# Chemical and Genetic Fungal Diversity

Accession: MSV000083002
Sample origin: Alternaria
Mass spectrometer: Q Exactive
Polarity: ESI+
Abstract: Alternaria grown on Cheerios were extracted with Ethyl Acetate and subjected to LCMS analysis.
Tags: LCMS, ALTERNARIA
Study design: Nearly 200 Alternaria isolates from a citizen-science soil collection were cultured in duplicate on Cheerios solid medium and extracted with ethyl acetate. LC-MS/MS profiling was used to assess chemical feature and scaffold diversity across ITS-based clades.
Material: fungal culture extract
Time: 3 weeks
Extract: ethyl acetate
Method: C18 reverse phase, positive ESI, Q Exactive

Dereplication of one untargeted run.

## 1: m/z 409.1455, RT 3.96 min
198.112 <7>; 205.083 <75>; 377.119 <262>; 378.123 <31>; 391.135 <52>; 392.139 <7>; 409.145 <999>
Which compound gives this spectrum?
Composition C18H26NaO9+; not identified further. Confidence 0.99.
Peak formulas, by exact mass: 409.145: precursor | 391.135: C18H24NaO8+ loss of H2O | 377.119: C17H22NaO8+ loss of CH4O | 205.083: C10H14NaO3+

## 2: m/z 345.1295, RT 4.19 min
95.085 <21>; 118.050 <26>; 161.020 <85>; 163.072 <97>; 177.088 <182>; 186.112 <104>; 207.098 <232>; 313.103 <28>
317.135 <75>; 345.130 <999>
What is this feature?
Ion C17H22NaO6+, likely [M+Na]+ of C17H22O6; structure open. Confidence 0.96.
Peak formulas, by exact mass: 345.130: precursor | 317.135: C16H22NaO5+ loss of CO | 313.103: C16H18NaO5+ loss of CH4O | 207.098: C10H16NaO3+ | 177.088: C9H14NaO2+ | 163.072: C8H12NaO2+ | 161.020: C7H6NaO3+ | 95.085: C7H11+

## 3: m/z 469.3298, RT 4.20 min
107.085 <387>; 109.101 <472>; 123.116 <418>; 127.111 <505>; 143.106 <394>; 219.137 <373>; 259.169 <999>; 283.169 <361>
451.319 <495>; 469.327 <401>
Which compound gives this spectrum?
Composition C30H45O4+; not identified further. Confidence 1.00.
Peak formulas, by exact mass: 469.327: precursor | 451.319: C30H43O3+ loss of H2O | 283.169: C19H23O2+ | 259.169: C17H23O2+ | 219.137: C14H19O2+ | 143.106: C8H15O2+ | 127.111: C8H15O+ | 123.116: C9H15+ | 109.101: C8H13+ | 107.085: C8H11+

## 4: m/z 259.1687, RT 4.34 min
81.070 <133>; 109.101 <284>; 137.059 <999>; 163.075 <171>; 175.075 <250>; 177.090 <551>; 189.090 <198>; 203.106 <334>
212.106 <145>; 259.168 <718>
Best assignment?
Ion C17H23O2+, likely [M+H]+ of C17H22O2; structure open. Confidence 0.90.
Peak formulas, by exact mass: 259.168: precursor | 203.106: C13H15O2+ loss of C4H8 | 189.090: C12H13O2+ loss of C5H10 | 177.090: C11H13O2+ loss of C6H10 | 175.075: C11H11O2+ loss of C6H12 | 163.075: C10H11O2+ loss of C7H12 | 137.059: C8H9O2+ | 109.101: C8H13+ | 81.070: C6H9+
Structure candidates for C17H22O2 [M+H]+, most likely first: 0.08 Cannabidiorcol, C=C(C)C1CCC(C)=CC1c1c(O)cc(C)cc1O | 0.05 2,7-dimethyl-2-(4-methylpent-3-enyl)chromen-6-ol, CC(C)=CCCC1(C)C=Cc2cc(O)c(C)cc2O1 | 0.03 Cannabichromeorcin, CC(C)=CCCC1(C)C=Cc2c(O)cc(C)cc2O1 | 0.84 none of these

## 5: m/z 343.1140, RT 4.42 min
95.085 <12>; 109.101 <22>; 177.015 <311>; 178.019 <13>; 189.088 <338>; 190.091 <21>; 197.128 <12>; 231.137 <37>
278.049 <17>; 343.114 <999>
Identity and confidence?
Ion C17H20NaO6+, likely [M+Na]+ of C17H20O6; structure open. Confidence 0.99.
Peak formulas, by exact mass: 343.114: precursor | 231.137: C15H19O2+ | 189.088: C10H14NaO2+ | 177.015: C7H6NaO4+ | 109.101: C8H13+

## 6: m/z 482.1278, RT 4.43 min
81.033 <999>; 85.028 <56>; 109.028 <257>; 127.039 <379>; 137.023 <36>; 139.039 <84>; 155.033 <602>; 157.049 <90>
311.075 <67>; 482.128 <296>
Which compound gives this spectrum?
Tentative composition C21H24NO12+. Confidence 0.53.
Peak formulas, by exact mass: 482.128: precursor | 311.075: C14H15O8+ | 157.049: C7H9O4+ | 155.033: C7H7O4+ | 139.039: C7H7O3+ | 127.039: C6H7O3+ | 109.028: C6H5O2+ | 85.028: C4H5O2+ | 81.033: C5H5O+
Structure candidates for C21H20O12 [M+NH4]+, most likely first: 0.10 O=C(OC1CC(O)(C(=O)O)CC(OC(=O)c2ccc(O)c(O)c2)C1O)c1ccc(O)c(O)c1 | 0.06 O=C(OC1CC(O)(C(=O)O)CC(O)C1OC(=O)c1ccc(O)c(O)c1)c1ccc(O)c(O)c1 | 0.84 none of these

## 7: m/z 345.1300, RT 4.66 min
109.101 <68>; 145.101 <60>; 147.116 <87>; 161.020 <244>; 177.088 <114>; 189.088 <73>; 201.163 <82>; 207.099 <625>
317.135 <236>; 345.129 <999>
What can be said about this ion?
Ion C17H22NaO6+, likely [M+Na]+ of C17H22O6; structure open. Confidence 0.97.
Peak formulas, by exact mass: 345.129: precursor | 317.135: C16H22NaO5+ loss of CO | 207.099: C10H16NaO3+ | 189.088: C10H14NaO2+ | 177.088: C9H14NaO2+ | 161.020: C7H6NaO3+ | 147.116: C11H15+ | 145.101: C11H13+ | 109.101: C8H13+

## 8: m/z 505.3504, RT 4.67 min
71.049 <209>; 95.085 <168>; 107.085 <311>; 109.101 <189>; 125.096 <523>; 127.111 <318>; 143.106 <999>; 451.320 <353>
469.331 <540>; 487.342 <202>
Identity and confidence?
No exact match. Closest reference: Cycloastragenol, CC(C)(O)C1CCC(C)(C2C(O)CC3(C)C4CC(O)C5C(C)(C)C(O)CCC56CC46CCC23C)O1 ([M+H-H2O]+ 473.3625), shifted by +31.9898 (+O2). Ion formula C30H49O6+. Treat the relationship as a lead only.
Peak formulas, by exact mass: 469.331: C30H45O4+ loss of 2 H2O | 451.320: C30H43O3+ loss of 3 H2O | 143.106: C8H15O2+ | 127.111: C8H15O+ | 125.096: C8H13O+ | 109.101: C8H13+ | 107.085: C8H11+ | 95.085: C7H11+ | 71.049: C4H7O+

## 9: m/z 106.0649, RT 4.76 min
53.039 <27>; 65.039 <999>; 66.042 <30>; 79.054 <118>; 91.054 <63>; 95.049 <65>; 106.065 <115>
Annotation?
Tentative composition C7H8N+. Confidence 0.74.
Peak formulas, by exact mass: 106.065: precursor | 79.054: C6H7+ loss of HCN | 65.039: C5H5+ loss of C2H3N

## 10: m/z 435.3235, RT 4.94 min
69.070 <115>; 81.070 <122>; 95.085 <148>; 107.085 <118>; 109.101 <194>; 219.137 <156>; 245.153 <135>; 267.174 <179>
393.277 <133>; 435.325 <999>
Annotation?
Composition C30H43O2+; not identified further. Confidence 0.99.
Peak formulas, by exact mass: 435.325: precursor | 393.277: C27H37O2+ loss of C3H6 | 267.174: C19H23O+ | 245.153: C16H21O2+ | 219.137: C14H19O2+ | 109.101: C8H13+ | 107.085: C8H11+ | 95.085: C7H11+ | 81.070: C6H9+ | 69.070: C5H9+

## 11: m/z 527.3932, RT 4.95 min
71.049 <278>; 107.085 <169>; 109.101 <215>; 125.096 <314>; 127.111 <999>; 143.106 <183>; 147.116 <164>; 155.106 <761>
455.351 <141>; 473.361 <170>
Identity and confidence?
Ion C30H55O7+, likely [M+H]+ of C30H54O7; structure open. Class: Prenol lipids. Confidence 0.91.
Peak formulas, by exact mass: 473.361: C30H49O4+ loss of 3 H2O | 455.351: C30H47O3+ loss of H8O4 | 155.106: C9H15O2+ | 147.116: C11H15+ | 143.106: C8H15O2+ | 127.111: C8H15O+ | 125.096: C8H13O+ | 109.101: C8H13+ | 107.085: C8H11+ | 71.049: C4H7O+

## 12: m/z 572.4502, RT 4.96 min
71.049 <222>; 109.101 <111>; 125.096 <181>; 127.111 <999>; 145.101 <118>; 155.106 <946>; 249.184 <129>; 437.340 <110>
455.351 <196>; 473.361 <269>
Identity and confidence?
Ion C32H62NO7+, likely [M+NH4]+ of C32H58O7; structure open. Confidence 0.96.
Peak formulas, by exact mass: 473.361: C30H49O4+ loss of C2H13NO3 | 455.351: C30H47O3+ | 249.184: C16H25O2+ | 155.106: C9H15O2+ | 145.101: C11H13+ | 127.111: C8H15O+ | 125.096: C8H13O+ | 109.101: C8H13+ | 71.049: C4H7O+

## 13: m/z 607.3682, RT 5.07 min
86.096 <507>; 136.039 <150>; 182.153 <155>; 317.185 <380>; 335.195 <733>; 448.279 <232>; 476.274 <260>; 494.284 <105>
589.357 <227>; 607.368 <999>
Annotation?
Ion C31H51N4O8+, likely [M+H]+ of C31H50N4O8; structure open. Confidence 0.87.
Peak formulas, by exact mass: 607.368: precursor | 589.357: C31H49N4O7+ loss of H2O | 494.284: C25H40N3O7+ | 476.274: C25H38N3O6+ | 448.279: C24H38N3O5+ | 335.195: C18H27N2O4+ | 317.185: C18H25N2O3+ | 182.153: C11H20NO+ | 136.039: C7H6NO2+ | 86.096: C5H12N+

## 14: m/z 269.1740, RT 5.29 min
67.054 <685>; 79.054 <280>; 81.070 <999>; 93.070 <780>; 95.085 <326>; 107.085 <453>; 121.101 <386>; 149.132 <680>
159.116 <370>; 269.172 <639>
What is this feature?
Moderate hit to 3-[4-methyl-1-(2-methylpropanoyl)-3-oxocyclohexyl]butanoic acid, C1CC(C)C(=O)CC1(C(=O)C(C)C)C(C)CC(=O)O; C15H24O4 as [M+H]+. The formula is firmer than the structure. Belongs to Lipids and lipid-like molecules / Prenol lipids.
Peak formulas, by exact mass: 269.172: precursor | 149.132: C11H17+ | 107.085: C8H11+ | 95.085: C7H11+ | 93.070: C7H9+ | 81.070: C6H9+ | 79.054: C6H7+ | 67.054: C5H7+

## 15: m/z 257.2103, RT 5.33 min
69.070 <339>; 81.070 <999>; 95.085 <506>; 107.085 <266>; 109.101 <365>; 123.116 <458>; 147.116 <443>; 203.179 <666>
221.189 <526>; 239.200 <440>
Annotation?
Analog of 16-hydroxypalmitic acid (O=C(O)CCCCCCCCCCCCCCCO); mass difference -16.0313, -CH4. Formula C15H28O3, [M+H]+. Treat the relationship as a lead only.
Peak formulas, by exact mass: 239.200: C15H27O2+ loss of H2O | 221.189: C15H25O+ loss of 2 H2O | 203.179: C15H23+ loss of 3 H2O | 123.116: C9H15+ | 109.101: C8H13+ | 107.085: C8H11+ | 95.085: C7H11+ | 81.070: C6H9+ | 69.070: C5H9+

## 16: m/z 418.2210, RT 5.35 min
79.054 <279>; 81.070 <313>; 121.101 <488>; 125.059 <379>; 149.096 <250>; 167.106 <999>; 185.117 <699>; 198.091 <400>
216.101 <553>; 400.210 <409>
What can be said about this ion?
Composition C23H32NO6+; not identified further. Confidence 0.96.
Peak formulas, by exact mass: 400.210: C23H30NO5+ loss of H2O | 216.101: C13H14NO2+ | 198.091: C13H12NO+ | 185.117: C10H17O3+ | 167.106: C10H15O2+ | 149.096: C10H13O+ | 125.059: C7H9O2+ | 81.070: C6H9+ | 79.054: C6H7+

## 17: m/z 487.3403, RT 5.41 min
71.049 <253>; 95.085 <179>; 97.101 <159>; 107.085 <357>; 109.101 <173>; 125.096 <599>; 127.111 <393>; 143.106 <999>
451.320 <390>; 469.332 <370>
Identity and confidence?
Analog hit: Cycloastragenol | CC(C)(O)C1CCC(C)(C2C(O)CC3(C)C4CC(O)C5C(C)(C)C(O)CCC56CC46CCC23C)O1 | [M+H-H2O]+ | delta +13.9793 | +O -H2. Ion formula C30H47O5+. The link is tentative.
Peak formulas, by exact mass: 451.320: C30H43O3+ loss of 2 H2O | 143.106: C8H15O2+ | 127.111: C8H15O+ | 125.096: C8H13O+ | 109.101: C8H13+ | 107.085: C8H11+ | 97.101: C7H13+ | 95.085: C7H11+ | 71.049: C4H7O+

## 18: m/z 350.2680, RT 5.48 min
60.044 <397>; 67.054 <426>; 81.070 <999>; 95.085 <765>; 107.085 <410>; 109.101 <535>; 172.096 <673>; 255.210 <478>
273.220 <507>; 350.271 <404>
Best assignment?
Composition C21H36NO3+; not identified further. Confidence 1.00.
Peak formulas, by exact mass: 350.271: precursor | 273.220: C19H29O+ loss of C2H7NO2 | 255.210: C19H27+ loss of C2H9NO3 | 172.096: C8H14NO3+ | 109.101: C8H13+ | 107.085: C8H11+ | 95.085: C7H11+ | 81.070: C6H9+ | 67.054: C5H7+ | 60.044: C2H6NO+

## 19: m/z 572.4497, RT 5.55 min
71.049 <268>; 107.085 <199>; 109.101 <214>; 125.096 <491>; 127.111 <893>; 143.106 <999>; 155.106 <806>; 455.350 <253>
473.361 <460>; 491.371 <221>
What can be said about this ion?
Ion C32H62NO7+, likely [M+NH4]+ of C32H58O7; structure open. Class: Prenol lipids. Confidence 0.97.
Peak formulas, by exact mass: 491.371: C30H51O5+ loss of C2H11NO2 | 473.361: C30H49O4+ loss of C2H13NO3 | 455.350: C30H47O3+ | 155.106: C9H15O2+ | 143.106: C8H15O2+ | 127.111: C8H15O+ | 125.096: C8H13O+ | 109.101: C8H13+ | 107.085: C8H11+ | 71.049: C4H7O+

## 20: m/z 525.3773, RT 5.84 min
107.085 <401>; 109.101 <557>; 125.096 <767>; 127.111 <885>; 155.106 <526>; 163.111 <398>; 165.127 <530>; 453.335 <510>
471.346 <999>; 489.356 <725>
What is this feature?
Ion C30H53O7+, likely [M+H]+ of C30H52O7; structure open. Confidence 0.93.
Peak formulas, by exact mass: 489.356: C30H49O5+ loss of 2 H2O | 471.346: C30H47O4+ loss of 3 H2O | 453.335: C30H45O3+ loss of H8O4 | 165.127: C11H17O+ | 163.111: C11H15O+ | 155.106: C9H15O2+ | 127.111: C8H15O+ | 125.096: C8H13O+ | 109.101: C8H13+ | 107.085: C8H11+
Structure candidates for C30H52O7 [M+H]+, most likely first: 0.08 Pseudodehydrothyrsiferol, C=C(CCC(O)C1(C)CCC(C(C)(C)O)O1)C1CCC2OC(C3(C)CCC(C(C)(C)O)O3)CCC2(C)O1 | 0.03 CC(CO)C1CCC(C)(C2CCC(C)(C3CCC(C4(C)CCC(C5(C)CCC(C(C)(C)O)O5)O4)O3)O2)O1 | 0.89 none of these
